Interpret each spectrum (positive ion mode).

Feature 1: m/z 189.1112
97.103   82 "C7H13+ (C2H4O4 lost)"; 107.082   44; 111.067   46; 125.096   281 "C8H13O+ (CH2O2 + H2O lost)"; 131.995   47; 146.981   61; 153.073   42; 153.093   93; 171.101   999 "C9H15O3+ (H2O lost)"; 172.042   46; 172.108   251; 189.112   833 "C9H17O4+ precursor"
The ion is C9H17O4+. tR 3.1 min.

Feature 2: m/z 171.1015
83.084   73 "C6H11+ (C3H4O3 lost)"; 83.962   40; 84.052   75; 84.104   98; 93.071   142 "C7H9+ (C2H6O3 lost)"; 97.100   395 "C7H13+ (C2H2O3 lost)"; 107.085   320 "C8H11+ (CH2O2 + H2O lost)"; 125.097   999 "C8H13O+ (CH2O2 lost)"; 125.133   84; 126.125   138; 135.079   60 "C9H11O+ (2 H2O lost)"; 143.106   75 "C8H15O2+ (CO lost)"; 171.101   246 "C9H15O3+ precursor"
The ion is C9H15O3+. tR 3.1 min.

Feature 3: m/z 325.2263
86.098   51; 91.054   107 "C7H7+"; 103.054   70 "C8H7+"; 110.073   51; 127.035   55; 139.109   49; 140.953   64; 175.020   43; 183.067   54; 209.140   58; 227.138   78; 233.165   333 "C14H21N2O+ (C7H8 lost)"; 234.139   62; 243.159   39; 261.190   42; 305.105   49; 323.192   55; 325.228   999 "C21H29N2O+ precursor"
The ion is C21H29N2O+. tR 3.8 min.

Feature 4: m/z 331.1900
101.058   19 "C5H9O2+"; 171.079   48 "C12H11O+"; 172.087   30; 173.068   21; 188.080   20; 203.107   321 "C13H15O2+"; 204.111   82; 215.104   39 "C14H15O2+"; 227.139   33; 251.180   31 "C19H23+ (CH4O4 lost)"; 252.148   18; 267.174   55 "C19H23O+ (CH2O2 + H2O lost)"; 273.152   30; 285.181   35; 287.199   33 "C19H27O2+ (CO2 lost)"; 313.178   40 "C20H25O3+ (H2O lost)"; 315.195   19; 331.191   999 "C20H27O4+ precursor"
The ion is C20H27O4+. tR 4.3 min.

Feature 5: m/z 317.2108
107.087   28 "C8H11+"; 109.101   27 "C8H13+"; 121.105   28; 145.102   25 "C11H13+"; 149.096   43 "C10H13O+"; 171.120   27; 197.133   38 "C15H17+"; 245.227   24 "C18H29+ (C2O3 lost)"; 253.195   269 "C19H25+ (CH2O2 + H2O lost)"; 254.200   28; 255.212   59 "C19H27+ (CH2O3 lost)"; 271.206   257 "C19H27O+ (CH2O2 lost)"; 272.210   33; 273.223   141 "C19H29O+ (CO2 lost)"; 289.213   26 "C19H29O2+ (CO lost)"; 299.201   346 "C20H27O2+ (H2O lost)"; 301.213   62; 317.211   999 "C20H29O3+ precursor"
The ion is C20H29O3+. tR 5.8 min.

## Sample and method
Organism: Homo sapiens
MS platform: maXis
Preparation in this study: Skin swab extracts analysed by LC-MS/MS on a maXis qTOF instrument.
Material: skin swab extract
Data set: skin swabs
